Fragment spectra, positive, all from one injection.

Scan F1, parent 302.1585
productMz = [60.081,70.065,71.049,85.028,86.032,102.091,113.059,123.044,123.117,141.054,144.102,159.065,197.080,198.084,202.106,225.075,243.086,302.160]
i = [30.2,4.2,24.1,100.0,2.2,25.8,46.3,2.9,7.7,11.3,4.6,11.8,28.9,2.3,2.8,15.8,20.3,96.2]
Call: CAR 7:2;O2, C14H23NO6, [M+H]+; acylcarnitine by its class-specific fragments. RT 34 s.
Assigned peaks: 60.081: C3H10N+; 70.065: C4H8N+; 71.049: C4H7O+; 85.028: C4H5O2+; 102.091: C5H12NO+; 113.059: C6H9O2+ (loss of C8H15NO4); 123.117: C9H15+ (loss of C5H9NO6); 141.054: C7H9O3+ (loss of C7H15NO3); 144.102: C7H14NO2+ (loss of C7H10O4); 159.065: C7H11O4+ (loss of C7H13NO2); 197.080: C10H13O4+ (loss of C4H11NO2); 225.075: C11H13O5+ (loss of C3H11NO); 243.086: C11H15O6+ (loss of C3H9N); 302.160: C14H24NO6+ (precursor)

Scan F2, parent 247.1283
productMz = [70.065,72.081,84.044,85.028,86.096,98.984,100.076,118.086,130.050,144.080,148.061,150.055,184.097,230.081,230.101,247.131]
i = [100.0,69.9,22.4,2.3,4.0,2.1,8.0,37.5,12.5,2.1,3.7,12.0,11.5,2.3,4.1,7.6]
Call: Ion C10H19N2O5+, likely [M+H]+ of C10H18N2O5; structure open. RT 28 s.
Assigned peaks: 70.065: C4H8N+ (loss of C6H11NO5); 72.081: C4H10N+ (loss of C6H9NO5); 84.044: C4H6NO+ (loss of C6H13NO4); 86.096: C5H12N+ (loss of C5H7NO5); 100.076: C5H10NO+ (loss of C5H9NO4); 118.086: C5H12NO2+ (loss of C5H7NO3); 130.050: C5H8NO3+ (loss of C5H11NO2); 150.055: C8H8NO2+ (loss of C2H11NO3); 184.097: C9H14NO3+ (loss of CH5NO2); 230.101: C10H16NO5+ (loss of NH3); 247.131: C10H19N2O5+ (precursor)
Candidates for C10H18N2O5 [M+H]+, with the chance of each: gamma-glutamylvaline, CC(C)C(NC(=O)CCC(N)C(=O)O)C(=O)O, p=0.47; H-glu-val-oh, CC(C)C(NC(=O)C(N)CCC(=O)O)C(=O)O, p=0.06; 2-amino-5-[[(1S)-1-carboxybutyl]amino]-5-oxopentanoic acid, CCCC(NC(=O)CCC(N)C(=O)O)C(=O)O, p=0.05; not listed, p=0.42

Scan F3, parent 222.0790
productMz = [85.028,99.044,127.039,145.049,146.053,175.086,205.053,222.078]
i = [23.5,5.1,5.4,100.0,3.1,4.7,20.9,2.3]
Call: Ion formula C8H16NO4S+; adduct and structure open. RT 23 s.
Assigned peaks: 85.028: C4H5O2+ (loss of C4H11NO2S); 99.044: C5H7O2+ (loss of C3H9NO2S); 127.039: C6H7O3+ (loss of C2H9NOS); 145.049: C6H9O4+ (loss of C2H7NS); 205.053: C8H13O4S+ (loss of NH3); 222.078: C8H16NO4S+ (precursor)

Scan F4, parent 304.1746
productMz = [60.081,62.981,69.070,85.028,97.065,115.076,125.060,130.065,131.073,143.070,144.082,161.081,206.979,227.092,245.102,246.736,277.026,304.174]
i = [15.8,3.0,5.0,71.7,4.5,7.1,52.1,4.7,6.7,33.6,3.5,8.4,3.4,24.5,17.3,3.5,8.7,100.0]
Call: acylcarnitine; CAR 7:1;O2; C14H25NO6; [M+H]+. RT 52 s.
Assigned peaks: 60.081: C3H10N+; 69.070: C5H9+; 85.028: C4H5O2+; 97.065: C6H9O+; 115.076: C6H11O2+ (loss of C8H15NO4); 125.060: C7H9O2+ (loss of C7H17NO4); 130.065: C9H8N+ (loss of C5H18O6); 143.070: C7H11O3+ (loss of C7H15NO3); 144.082: C10H10N+ (loss of C4H16O6); 161.081: C7H13O4+ (loss of C7H13NO2); 245.102: C11H17O6+ (loss of C3H9N); 304.174: C14H26NO6+ (precursor)

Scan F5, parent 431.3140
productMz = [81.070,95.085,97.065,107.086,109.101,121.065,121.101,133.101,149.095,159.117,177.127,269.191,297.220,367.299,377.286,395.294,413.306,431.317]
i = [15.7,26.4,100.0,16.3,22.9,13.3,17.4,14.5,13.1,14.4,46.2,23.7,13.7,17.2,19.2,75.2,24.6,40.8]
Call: [M+H]+ of C27H42O4; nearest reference CC12CCC3C(C(O)CC4=CC(=O)CCC43C)C1CCC2C(C)CCCC(C)C(=O)O, or a close isomer. Could also be CC(CCCC(C)C1CCC2C3C(O)C=C4CC(=O)CCC4(C)C3CCC12C)C(=O)O. RT 374 s.
Assigned peaks: 81.070: C6H9+; 95.085: C7H11+; 97.065: C6H9O+; 107.086: C8H11+; 109.101: C8H13+; 121.101: C9H13+; 133.101: C10H13+; 149.095: C10H13O+; 159.117: C12H15+; 177.127: C12H17O+; 297.220: C21H29O+ (loss of C6H14O3); 367.299: C26H39O+ (loss of CH2O2 + H2O); 395.294: C27H39O2+ (loss of 2 H2O); 431.317: C27H43O4+ (precursor)

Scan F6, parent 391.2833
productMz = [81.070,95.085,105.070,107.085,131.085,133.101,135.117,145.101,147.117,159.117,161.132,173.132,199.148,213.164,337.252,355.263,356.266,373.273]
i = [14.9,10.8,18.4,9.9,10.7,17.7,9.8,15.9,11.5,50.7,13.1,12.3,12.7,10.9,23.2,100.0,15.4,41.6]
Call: Ion C24H39O4+, likely [M+H]+ of C24H38O4; structure open. RT 281 s.
Assigned peaks: 81.070: C6H9+; 95.085: C7H11+; 105.070: C8H9+; 107.085: C8H11+; 131.085: C10H11+; 133.101: C10H13+; 135.117: C10H15+; 145.101: C11H13+; 147.117: C11H15+; 159.117: C12H15+; 161.132: C12H17+; 173.132: C13H17+; 199.148: C15H19+ (loss of C9H20O4); 213.164: C16H21+ (loss of C8H18O4); 337.252: C24H33O+ (loss of 3 H2O); 355.263: C24H35O2+ (loss of 2 H2O); 373.273: C24H37O3+ (loss of H2O)
Candidates for C24H38O4 [M+H]+, with the chance of each: CC(CCC(=O)O)C1CCC2C3CC(=O)C4CC(O)CCC4(C)C3CCC12C, p=0.09; 3beta,7beta-Dihydroxychol-5-en-24-oic Acid, CC(CCC(=O)O)C1CCC2C3C(O)C=C4CC(O)CCC4(C)C3CCC12C, p=0.05; not listed, p=0.86

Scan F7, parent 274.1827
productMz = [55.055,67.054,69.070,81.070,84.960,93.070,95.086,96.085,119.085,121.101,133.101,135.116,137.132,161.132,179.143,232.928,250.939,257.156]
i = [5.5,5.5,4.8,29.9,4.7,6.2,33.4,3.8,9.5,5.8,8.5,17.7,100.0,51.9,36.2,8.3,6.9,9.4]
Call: Ion formula C14H28NO2S+; adduct and structure open. RT 273 s.
Assigned peaks: 55.055: C4H7+; 67.054: C5H7+; 69.070: C5H9+; 81.070: C6H9+ (loss of C8H19NO2S); 93.070: C7H9+ (loss of C7H19NO2S); 95.086: C7H11+ (loss of C7H17NO2S); 119.085: C9H11+ (loss of C5H17NO2S); 121.101: C9H13+ (loss of C5H15NO2S); 133.101: C10H13+ (loss of C4H15NO2S); 135.116: C10H15+ (loss of C4H13NO2S); 137.132: C10H17+ (loss of C4H11NO2S); 161.132: C12H17+ (loss of C2H11NO2S); 179.143: C12H19O+ (loss of C2H9NOS); 257.156: C14H25O2S+ (loss of NH3)

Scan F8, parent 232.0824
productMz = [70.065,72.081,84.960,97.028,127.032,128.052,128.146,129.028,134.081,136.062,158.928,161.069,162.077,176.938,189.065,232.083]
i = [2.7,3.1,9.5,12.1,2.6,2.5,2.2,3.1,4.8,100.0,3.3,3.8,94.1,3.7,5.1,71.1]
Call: Ion formula C10H10N5O2+; adduct and structure open. Class: Imidazopyrimidines. RT 28 s.
Assigned peaks: 97.028: C5H5O2+ (loss of C5H5N5); 136.062: C5H6N5+ (loss of C5H4O2); 162.077: C7H8N5+ (loss of C3H2O2); 232.083: C10H10N5O2+ (precursor)

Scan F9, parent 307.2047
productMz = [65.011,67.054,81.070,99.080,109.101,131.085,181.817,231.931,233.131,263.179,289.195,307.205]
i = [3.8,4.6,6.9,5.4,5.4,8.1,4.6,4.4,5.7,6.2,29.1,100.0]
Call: Tentative composition C22H27O+. RT 318 s.
Assigned peaks: 67.054: C5H7+; 81.070: C6H9+; 99.080: C6H11O+; 109.101: C8H13+ (loss of C14H14O); 131.085: C10H11+ (loss of C12H16O); 263.179: C20H23+ (loss of C2H4O); 289.195: C22H25+ (loss of H2O); 307.205: C22H27O+ (precursor)

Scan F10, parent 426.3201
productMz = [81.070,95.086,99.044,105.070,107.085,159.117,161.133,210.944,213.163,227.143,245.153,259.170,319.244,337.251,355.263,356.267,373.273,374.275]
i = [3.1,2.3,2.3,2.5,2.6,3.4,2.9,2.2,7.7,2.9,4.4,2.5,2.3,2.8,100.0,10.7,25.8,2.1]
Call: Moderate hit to cholic acid, CC(CCC(=O)O)C1CCC2C3C(O)CC4CC(O)CCC4(C)C3CC(O)C12C; C24H40O5 as [M+NH4]+. The formula is firmer than the structure. Class: Steroids and steroid derivatives. RT 297 s.
Assigned peaks: 81.070: C6H9+; 99.044: C5H7O2+; 159.117: C12H15+; 161.133: C12H17+; 213.163: C16H21+; 337.251: C24H33O+ (loss of H11NO4); 355.263: C24H35O2+ (loss of H9NO3); 373.273: C24H37O3+ (loss of 2 H2O + NH3)

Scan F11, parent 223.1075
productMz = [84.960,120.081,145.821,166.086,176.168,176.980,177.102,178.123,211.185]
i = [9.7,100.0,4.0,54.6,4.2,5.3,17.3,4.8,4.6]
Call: Glycyl-phenylalanine, NCC(=O)NC(Cc1ccccc1)C(=O)O or a close isomer (C11H14N2O3, [M+H]+). Class: Carboxylic acids and derivatives. RT 49 s.
Assigned peaks: 120.081: C8H10N+ (loss of C3H5NO3); 166.086: C9H12NO2+ (loss of C2H3NO); 177.102: C10H13N2O+ (loss of CH2O2)
Candidates for C11H14N2O3 [M+H]+, with the chance of each: Glycyl-phenylalanine, NCC(=O)NC(Cc1ccccc1)C(=O)O, p=0.92; not listed, p=0.08

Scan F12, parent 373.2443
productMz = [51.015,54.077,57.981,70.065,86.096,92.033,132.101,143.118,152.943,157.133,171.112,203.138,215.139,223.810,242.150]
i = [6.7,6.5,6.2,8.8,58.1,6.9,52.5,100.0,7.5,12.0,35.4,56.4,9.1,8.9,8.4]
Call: Ion C17H33N4O5+, likely [M+H]+ of C17H32N4O5; structure open. RT 173 s.
Assigned peaks: 70.065: C4H8N+; 86.096: C5H12N+; 92.033: C2H6NO3+; 132.101: C6H14NO2+; 143.118: C7H15N2O+; 157.133: C8H17N2O+; 171.112: C8H15N2O2+; 203.138: C9H19N2O3+ (loss of C8H14N2O2); 215.139: C10H19N2O3+ (loss of C7H14N2O2); 242.150: C11H20N3O3+ (loss of C6H13NO2)

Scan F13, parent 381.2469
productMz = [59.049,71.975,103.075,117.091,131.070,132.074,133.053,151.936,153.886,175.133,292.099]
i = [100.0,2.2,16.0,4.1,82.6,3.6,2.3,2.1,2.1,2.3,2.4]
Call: Ion C18H37O8+, likely [M+H]+ of C18H36O8; structure open. Class: Organooxygen compounds. RT 234 s.
Assigned peaks: 59.049: C3H7O+; 103.075: C5H11O2+; 117.091: C6H13O2+; 131.070: C6H11O3+
Candidates for C18H36O8 [M+H]+, with the chance of each: CC(O)COC(C)COC(C)COC(C)COC(C)COC(C)C(=O)O (in silico), p=0.18; CC(O)COC(C)COC(C)COC(C)C(=O)OC(C)COC(C)CO, p=0.05; CC(O)COC(C)COC(C)COC(C)COC(C)COCCC(=O)O, p=0.03; not listed, p=0.74

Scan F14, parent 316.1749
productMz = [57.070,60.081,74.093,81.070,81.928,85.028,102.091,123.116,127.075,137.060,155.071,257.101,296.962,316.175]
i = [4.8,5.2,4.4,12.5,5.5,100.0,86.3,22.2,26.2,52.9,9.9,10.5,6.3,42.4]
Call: CAR 8:2;O2, C15H25NO6, [M+H]+; acylcarnitine by its class-specific fragments. RT 120 s.
Assigned peaks: 57.070: C4H9+; 60.081: C3H10N+; 81.070: C6H9+; 85.028: C4H5O2+; 102.091: C5H12NO+; 123.116: C9H15+ (loss of C6H11NO6); 127.075: C7H11O2+ (loss of C8H15NO4); 137.060: C8H9O2+ (loss of C7H17NO4); 155.071: C8H11O3+ (loss of C7H15NO3); 257.101: C12H17O6+ (loss of C3H9N); 316.175: C15H26NO6+ (precursor)

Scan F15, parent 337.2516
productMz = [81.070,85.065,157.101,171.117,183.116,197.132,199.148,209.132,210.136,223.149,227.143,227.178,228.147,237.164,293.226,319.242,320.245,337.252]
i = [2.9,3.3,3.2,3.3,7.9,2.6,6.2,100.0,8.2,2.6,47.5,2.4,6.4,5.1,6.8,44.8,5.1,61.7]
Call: Tentative composition C24H33O+. RT 248 s.
Assigned peaks: 183.116: C14H15+ (loss of C10H18O); 199.148: C15H19+ (loss of C9H14O); 209.132: C16H17+ (loss of C8H16O); 227.143: C16H19O+ (loss of C8H14); 237.164: C18H21+ (loss of C6H12O); 293.226: C22H29+ (loss of C2H4O); 319.242: C24H31+ (loss of H2O); 337.252: C24H33O+ (precursor)

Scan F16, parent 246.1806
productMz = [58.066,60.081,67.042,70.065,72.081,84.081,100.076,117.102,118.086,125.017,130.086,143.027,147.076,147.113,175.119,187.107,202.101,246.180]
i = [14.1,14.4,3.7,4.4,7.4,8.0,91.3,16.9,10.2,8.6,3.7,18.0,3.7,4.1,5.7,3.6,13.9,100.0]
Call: Ion formula C11H24N3O3+; adduct and structure open. Class: Carboxylic acids and derivatives. RT 15 s.
Assigned peaks: 58.066: C3H8N+ (loss of C8H16N2O3); 60.081: C3H10N+ (loss of C8H14N2O3); 70.065: C4H8N+ (loss of C7H16N2O3); 72.081: C4H10N+ (loss of C7H14N2O3); 84.081: C5H10N+ (loss of C6H14N2O3); 100.076: C5H10NO+ (loss of C6H14N2O2); 117.102: C5H13N2O+ (loss of C6H11NO2); 118.086: C5H12NO2+ (loss of C6H12N2O); 130.086: C6H12NO2+ (loss of C5H12N2O); 147.076: C5H11N2O3+ (loss of C6H13N); 147.113: C6H15N2O2+ (loss of C5H9NO); 246.180: C11H24N3O3+ (precursor)
Candidates for C11H24N3O3 [M]+, with the chance of each: C[N+](C)(C)CC(=O)NC(CCCCN)C(=O)O (in silico), p=0.21; C[N+](C)(C)CC(=O)NCCCCC(N)C(=O)O, p=0.04; not listed, p=0.75

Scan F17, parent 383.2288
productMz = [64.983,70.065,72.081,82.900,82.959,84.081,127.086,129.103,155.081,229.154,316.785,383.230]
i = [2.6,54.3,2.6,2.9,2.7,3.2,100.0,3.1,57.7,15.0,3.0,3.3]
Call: Ion C18H31N4O5+, likely [M+H]+ of C18H30N4O5; structure open. Class: Polypeptides. RT 130 s.
Assigned peaks: 70.065: C4H8N+; 127.086: C6H11N2O+; 155.081: C7H11N2O2+; 229.154: C11H21N2O3+ (loss of C7H10N2O2); 383.230: C18H31N4O5+ (precursor)
Candidates for C18H30N4O5 [M+H]+, with the chance of each: CC(C)CC(NC(=O)C1CCCN1C(=O)C1CCCN1C(=O)CN)C(=O)O (in silico), p=0.10; CCC(C)C(NC(=O)C1CCCN1C(=O)C1CCCN1C(=O)CN)C(=O)O (in silico), p=0.06; not listed, p=0.84

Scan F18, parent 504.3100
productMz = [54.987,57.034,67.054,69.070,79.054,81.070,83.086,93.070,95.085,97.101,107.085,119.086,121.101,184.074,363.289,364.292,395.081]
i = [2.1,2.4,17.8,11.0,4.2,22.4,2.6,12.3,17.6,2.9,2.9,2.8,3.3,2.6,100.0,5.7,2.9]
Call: Ion formula C25H47NO7P+; adduct and structure open. Class: Glycerophospholipids. RT 367 s.
Assigned peaks: 67.054: C5H7+; 69.070: C5H9+; 79.054: C6H7+; 81.070: C6H9+; 93.070: C7H9+; 95.085: C7H11+; 363.289: C23H39O3+ (loss of C2H8NO4P)

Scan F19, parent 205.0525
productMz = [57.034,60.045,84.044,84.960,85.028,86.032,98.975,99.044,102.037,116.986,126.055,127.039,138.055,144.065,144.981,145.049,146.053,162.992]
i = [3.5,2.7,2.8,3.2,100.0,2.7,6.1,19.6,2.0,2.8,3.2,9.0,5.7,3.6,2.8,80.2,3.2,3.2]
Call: Ion formula C8H13O4S+; adduct and structure open. Another ion of the same compound would help confirm this. RT 24 s.
Assigned peaks: 85.028: C4H5O2+ (loss of C4H8O2S); 98.975: H3O4S+ (loss of C8H10); 99.044: C5H7O2+ (loss of C3H6O2S); 127.039: C6H7O3+ (loss of C2H6OS); 145.049: C6H9O4+ (loss of C2H4S)

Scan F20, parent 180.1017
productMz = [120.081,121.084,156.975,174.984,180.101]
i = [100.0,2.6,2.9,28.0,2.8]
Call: Ion C10H14NO2+, likely [M+H]+ of C10H13NO2; structure open. RT 78 s.
Assigned peaks: 120.081: C8H10N+ (loss of C2H4O2); 180.101: C10H14NO2+ (precursor)
Candidates for C10H13NO2 [M+H]+, with the chance of each: Methyl l-phenylalaninate, COC(=O)C(N)Cc1ccccc1, p=0.32; not listed, p=0.68

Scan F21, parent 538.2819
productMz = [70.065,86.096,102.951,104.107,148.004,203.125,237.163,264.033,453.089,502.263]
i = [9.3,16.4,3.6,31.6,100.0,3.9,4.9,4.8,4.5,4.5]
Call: Ion C26H45NNaO7S+, likely [M+Na]+ of C26H45NO7S; structure open. Class: Steroids and steroid derivatives. RT 222 s.
Assigned peaks: 70.065: C4H8N+; 86.096: C5H12N+; 104.107: C5H14NO+; 237.163: C18H21+; 264.033: C12H10NO4S+
Candidates for C26H45NO7S [M+Na]+, with the chance of each: taurohyocholic acid, CC(CCC(=O)NCCS(=O)(=O)O)C1CCC2C3C(O)C(O)C4CC(O)CCC4(C)C3CCC12C, p=0.06; CC(CCC(=O)NCCS(=O)(=O)O)C1CCC2C3(O)CCC4CC(O)CCC4(C)C3CC(O)C12C, p=0.04; Taurocholic acid, CC(CCC(=O)NCCS(=O)(=O)O)C1CCC2C3C(O)CC4CC(O)CCC4(C)C3CC(O)C12C, p=0.04; not listed, p=0.86

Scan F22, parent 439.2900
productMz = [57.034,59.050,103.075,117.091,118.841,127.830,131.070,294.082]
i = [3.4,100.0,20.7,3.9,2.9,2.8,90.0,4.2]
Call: Ion C21H43O9+, likely [M+H]+ of C21H42O9; structure open. Class: Organooxygen compounds. RT 258 s.
Assigned peaks: 59.050: C3H7O+; 103.075: C5H11O2+; 131.070: C6H11O3+
Candidates for C21H42O9 [M+H]+, with the chance of each: CC(O)COC(C)COC(C)COC(C)COC(C)COC(C)COC(C)C(=O)O (in silico), p=0.17; CC(O)COC(C)COC(C)COC(C)COC(C)COC(C)COCCC(=O)O, p=0.08; not listed, p=0.75

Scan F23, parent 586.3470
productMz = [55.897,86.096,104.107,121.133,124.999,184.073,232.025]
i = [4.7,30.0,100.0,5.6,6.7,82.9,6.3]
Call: Lipid PC 22:4 (C30H52NO8P, [M+H]+); chains and positions are not fixed. RT 326 s.
Assigned peaks: 86.096: C5H12N+; 104.107: C5H14NO+; 124.999: C2H6O4P+; 184.073: C5H15NO4P+

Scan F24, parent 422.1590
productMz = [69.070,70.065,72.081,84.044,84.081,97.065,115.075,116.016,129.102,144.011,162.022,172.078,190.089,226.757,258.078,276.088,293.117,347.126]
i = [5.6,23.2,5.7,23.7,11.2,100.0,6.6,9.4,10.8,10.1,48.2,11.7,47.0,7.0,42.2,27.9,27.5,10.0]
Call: Ion C16H28N3O8S+, likely [M+H]+ of C16H27N3O8S; structure open. Class: Carboxylic acids and derivatives. RT 135 s.
Assigned peaks: 69.070: C5H9+; 70.065: C4H8N+; 72.081: C4H10N+; 84.044: C4H6NO+; 84.081: C5H10N+; 97.065: C6H9O+; 115.075: C6H11O2+; 116.016: C4H6NOS+; 129.102: C6H13N2O+; 144.011: C5H6NO2S+; 162.022: C5H8NO3S+; 172.078: C8H14NOS+; 190.089: C8H16NO2S+; 293.117: C11H21N2O5S+ (loss of C5H7NO3); 347.126: C14H23N2O6S+ (loss of C2H5NO2)
Candidates for C16H27N3O8S [M+H]+, with the chance of each: CCCC(CC(=O)O)SCC(NC(=O)CCC(N)C(=O)O)C(=O)NCC(=O)O (in silico), p=0.11; CCC(O)C(CC=O)SCC(NC(=O)CCC(N)C(=O)O)C(=O)NCC(=O)O (in silico), p=0.03; not listed, p=0.86

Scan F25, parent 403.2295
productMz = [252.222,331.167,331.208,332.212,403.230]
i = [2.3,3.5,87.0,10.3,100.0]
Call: Ion C18H36NaO8+, likely [M+Na]+ of C18H36O8; structure open. RT 235 s.
Assigned peaks: 331.208: C15H32NaO6+ (loss of C3H4O2); 403.230: C18H36NaO8+ (precursor)
Candidates for C18H36O8 [M+Na]+, with the chance of each: CCC(C)COCCOCCOCCOCCOCCOCCC(=O)O, p=0.24; CC(O)COC(C)COC(C)COC(C)COC(C)COCCC(=O)O, p=0.23; CCCCCOCCOCCOCCOCCOCCOCCC(=O)O, p=0.04; not listed, p=0.49

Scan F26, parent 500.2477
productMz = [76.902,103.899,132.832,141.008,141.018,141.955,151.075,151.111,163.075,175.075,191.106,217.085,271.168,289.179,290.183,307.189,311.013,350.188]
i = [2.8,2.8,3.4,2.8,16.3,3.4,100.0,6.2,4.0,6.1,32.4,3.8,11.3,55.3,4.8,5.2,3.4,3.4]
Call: Ion C24H38NO10+, likely [M+NH4]+ of C24H34O10; structure open. RT 257 s.
Assigned peaks: 141.018: C6H5O4+; 151.075: C9H11O2+; 151.111: C10H15O+; 175.075: C11H11O2+; 191.106: C12H15O2+; 271.168: C18H23O2+; 289.179: C18H25O3+; 307.189: C18H27O4+ (loss of C6H11NO6)

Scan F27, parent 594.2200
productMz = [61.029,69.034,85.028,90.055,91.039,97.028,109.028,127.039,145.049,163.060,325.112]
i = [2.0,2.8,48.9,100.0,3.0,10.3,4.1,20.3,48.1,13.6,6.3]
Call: Ion formula C21H40NO18+; adduct and structure open. Class: Organooxygen compounds. RT 18 s.
Assigned peaks: 85.028: C4H5O2+; 97.028: C5H5O2+; 109.028: C6H5O2+; 127.039: C6H7O3+; 145.049: C6H9O4+; 163.060: C6H11O5+; 325.112: C12H21O10+

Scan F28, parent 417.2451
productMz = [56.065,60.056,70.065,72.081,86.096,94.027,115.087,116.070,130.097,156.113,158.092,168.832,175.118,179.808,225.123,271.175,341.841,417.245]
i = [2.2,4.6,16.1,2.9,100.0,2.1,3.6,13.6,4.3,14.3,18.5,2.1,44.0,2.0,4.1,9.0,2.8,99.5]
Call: Ion C17H33N6O6+, likely [M+H]+ of C17H32N6O6; structure open. Class: Polypeptides. RT 38 s.
Assigned peaks: 70.065: C4H8N+; 86.096: C5H12N+; 116.070: C5H10NO2+; 130.097: C5H12N3O+; 156.113: C7H14N3O+; 158.092: C6H12N3O2+; 175.118: C6H15N4O2+; 225.123: C11H17N2O3+ (loss of C6H16N4O3); 271.175: C12H23N4O3+ (loss of C5H10N2O3); 417.245: C17H33N6O6+ (precursor)

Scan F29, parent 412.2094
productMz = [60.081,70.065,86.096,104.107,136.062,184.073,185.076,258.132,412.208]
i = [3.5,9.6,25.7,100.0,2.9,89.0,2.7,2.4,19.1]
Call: Ion C17H35NO8P+, likely [M+H]+ of C17H34NO8P; structure open. RT 164 s.
Assigned peaks: 70.065: C4H8N+; 86.096: C5H12N+; 104.107: C5H14NO+; 184.073: C5H15NO4P+; 412.208: C17H35NO8P+ (precursor)

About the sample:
Sample origin: Mus musculus
MS platform: Q Exactive
Preparation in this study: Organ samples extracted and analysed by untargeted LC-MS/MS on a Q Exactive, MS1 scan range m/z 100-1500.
Sample metadata: sex: female; material: liver
Dataset: ABX 3D Mouse Plates 22-28
